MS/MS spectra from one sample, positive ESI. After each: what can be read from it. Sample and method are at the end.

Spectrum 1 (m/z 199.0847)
50.015 19
51.022 47 C4H3+ (C8H8N2O lost)
55.932 8
68.074 11
74.011 9
75.024 30
76.016 15
77.039 100 C6H5+ (C6H6N2O lost)
90.049 8
91.052 4
98.058 6
99.021 24
100.011 14
100.026 5
101.037 57 C8H5+ (C4H6N2O lost)
102.029 18
102.041 17
103.029 18
106.948 8
113.033 8
114.048 27
125.038 7
126.046 16
127.052 51
128.055 12
143.053 25
145.087 11
152.048 13 C11H6N+ (CH5NO lost)
154.051 19
168.074 7
179.058 12
Interpretation: Ion C12H11N2O+, likely [M+H]+ of C12H10N2O; structure open. Estimated probability 0.92. Retention time: 62 s.

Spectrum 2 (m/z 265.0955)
75.020 7
77.036 6
78.033 7 C5H4N+ (C11H9NO2 lost)
102.043 6
111.000 7
113.036 21 C4H5N2O2+ (C12H8 lost)
114.032 7
115.053 23 C9H7+ (C7H6N2O2 lost)
127.050 4 C5H7N2O2+ (C11H6 lost)
128.050 7 C9H6N+ (C7H7NO2 lost)
136.074 8
139.050 8 C6H7N2O2+ (C10H6 lost)
140.047 59
141.042 5
141.057 6
150.047 7
151.051 47 C7H7N2O2+ (C9H6 lost)
152.057 27
153.056 16
154.039 6
166.056 13
167.061 6
167.078 5
168.068 7
169.073 4
177.051 6
178.063 8 C13H8N+ (C3H5NO2 lost)
179.056 16
189.052 6
204.068 4
205.074 100 C14H9N2+ (C2H4O2 lost)
206.075 22
218.081 14
219.083 7
219.102 5
220.093 9
Interpretation: Ion C16H13N2O2+, likely [M+H]+ of C16H12N2O2; structure open. Estimated probability 0.94. Retention time: 75 s.
Ranked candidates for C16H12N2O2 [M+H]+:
  Perlolyrine, OCc1ccc(-c2nccc3c2[nH]c2ccccc23)o1, p=0.21
  2-(1H-indolizino[8,7-b]indol-2-yl)acetic acid, O=C(O)CC1=Cn2ccc3c4ccccc4nc-3c2C1, p=0.07
  [2-(9H-pyrido[3,4-b]indol-1-yl)furan-3-yl]methanol, OCc1ccoc1-c1nccc2c1[nH]c1ccccc12, p=0.03
  none of these, p=0.69

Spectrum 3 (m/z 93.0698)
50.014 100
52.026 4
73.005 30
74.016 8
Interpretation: Composition C7H9+; not identified further. Estimated probability 0.92. Retention time: 84 s.

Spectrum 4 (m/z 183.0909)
51.023 95 C4H3+ (C8H8N2 lost)
52.016 10
52.029 26
53.039 31 C4H5+ (C8H6N2 lost)
55.016 14
62.014 13
63.021 47
64.020 20
65.038 34 C5H5+ (C7H6N2 lost)
75.021 21
77.039 93 C6H5+ (C6H6N2 lost)
78.039 10
80.048 15 C5H6N+ (C7H5N lost)
86.014 25
87.023 38
88.028 20
89.038 100 C7H5+ (C5H6N2 lost)
90.037 14
99.018 11
101.038 30 C8H5+ (C4H6N2 lost)
102.045 14
111.022 12
113.038 31 C9H5+ (C3H6N2 lost)
115.053 19 C9H7+ (C3H4N2 lost)
116.054 13
125.034 11
127.039 15
127.053 62 C10H7+ (C2H4N2 lost)
128.059 45
137.035 21
139.056 30
140.051 37
153.056 13
154.065 41 C11H8N+ (CH3N lost)
164.048 12
179.057 11
Interpretation: Ion C12H11N2+, likely [M+H]+ of C12H10N2; structure open. Estimated probability 0.96. Retention time: 100 s.
Ranked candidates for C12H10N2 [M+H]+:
  5,10-dihydrophenazine, c1ccc2c(c1)Nc1ccccc1N2, p=0.07
  9H-carbazol-3-amine, Nc1ccc2[nH]c3ccccc3c2c1, p=0.05
  none of these, p=0.88

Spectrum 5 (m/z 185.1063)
51.024 21 C4H3+ (C8H10N2 lost)
52.024 8
53.038 40 C4H5+ (C8H8N2 lost)
54.034 21 C3H4N+ (C9H9N lost)
55.036 6
56.049 8 C3H6N+ (C9H7N lost)
63.021 17 C5H3+ (C7H10N2 lost)
64.025 8
65.037 53 C5H5+ (C7H8N2 lost)
66.047 26
67.040 8
74.013 5
77.037 16 C6H5+ (C6H8N2 lost)
80.048 100 C5H6N+ (C7H7N lost)
81.053 11
86.012 7
89.039 22 C7H5+ (C5H8N2 lost)
91.044 6
92.049 12 C6H6N+ (C6H7N lost)
93.053 12
94.060 6
100.023 8
102.043 7
107.059 9 C6H7N2+ (C6H6 lost)
113.038 14 C9H5+ (C3H8N2 lost)
114.034 6
115.052 4 C9H7+ (C3H6N2 lost)
139.055 14 C11H7+ (CH6N2 lost)
140.048 18 C10H6N+ (C2H7N lost)
140.059 14
166.063 7
Interpretation: Ion C12H13N2+, likely [M+H]+ of C12H12N2; structure open. Estimated probability 0.97. Retention time: 107 s.

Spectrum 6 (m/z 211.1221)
51.022 78 C4H3+ (C10H12N2 lost)
64.031 6
65.038 76 C5H5+ (C9H10N2 lost)
66.042 7
67.043 12
74.015 8
77.038 89 C6H5+ (C8H10N2 lost)
78.046 15
79.054 10 C6H7+ (C8H8N2 lost)
80.046 8
80.060 5
89.037 50 C7H5+ (C7H10N2 lost)
90.047 11
91.053 100 C7H7+ (C7H8N2 lost)
92.042 12
92.058 10
101.039 5 C8H5+ (C6H10N2 lost)
102.049 11
103.053 5 C8H7+ (C6H8N2 lost)
114.043 6
115.055 31 C9H7+ (C5H8N2 lost)
116.056 10
117.059 14
126.044 9
127.055 6 C10H7+ (C4H8N2 lost)
128.058 19
129.071 22 C10H9+ (C4H6N2 lost)
132.065 7
139.052 14 C11H7+ (C3H8N2 lost)
140.056 44
141.060 14
164.049 12
166.062 24
167.071 59
168.073 28
181.071 8
Interpretation: Ion C14H15N2+, likely [M+H]+ of C14H14N2; structure open. Estimated probability 0.85. Retention time: 110 s.
Ranked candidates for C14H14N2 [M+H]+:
  N,N-diphenylaziridin-1-amine, c1ccc(N(c2ccccc2)N2CC2)cc1, p=0.07
  2-ethenyl-1,1-diphenylhydrazine, C=CNN(c1ccccc1)c1ccccc1, p=0.05
  none of these, p=0.88

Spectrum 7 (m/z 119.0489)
50.014 100
51.023 80 C4H3+ (C4H4O lost)
61.007 9
62.015 93
62.926 12
63.021 45
65.034 10
75.021 17
77.038 9 C6H5+ (C2H2O lost)
104.048 27
Interpretation: Composition C8H7O+; not identified further. Estimated probability 1.00. Retention time: 132 s.

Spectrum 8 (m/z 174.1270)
51.022 63 C4H3+ (C8H13N lost)
53.037 4 C4H5+ (C8H11N lost)
63.022 17 C5H3+ (C7H13N lost)
65.038 47 C5H5+ (C7H11N lost)
66.044 5
77.037 100 C6H5+ (C6H11N lost)
78.041 5
88.034 5
89.038 35 C7H5+ (C5H11N lost)
90.044 5
91.054 17 C7H7+ (C5H9N lost)
99.020 5
103.054 26 C8H7+ (C4H9N lost)
115.054 36 C9H7+ (C3H9N lost)
116.056 5
117.055 5
129.063 7
130.070 10
141.051 4
143.071 9
Interpretation: Composition C12H16N+; not identified further. Estimated probability 1.00. Retention time: 147 s.

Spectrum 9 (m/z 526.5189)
55.054 8 C4H7+
57.070 100 C4H9+
58.072 6
67.053 7 C5H7+
69.070 7 C5H9+
70.065 38
71.085 23 C5H11+
85.100 5 C6H13+
88.076 28
95.084 4 C7H11+
102.091 4
Interpretation: Composition C33H68NO3+; not identified further. Estimated probability 0.96. Retention time: 172 s.

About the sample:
Source: Antarctic bacteria
Acquired on: Agilent QTOF
Medium: ISP4
Dataset: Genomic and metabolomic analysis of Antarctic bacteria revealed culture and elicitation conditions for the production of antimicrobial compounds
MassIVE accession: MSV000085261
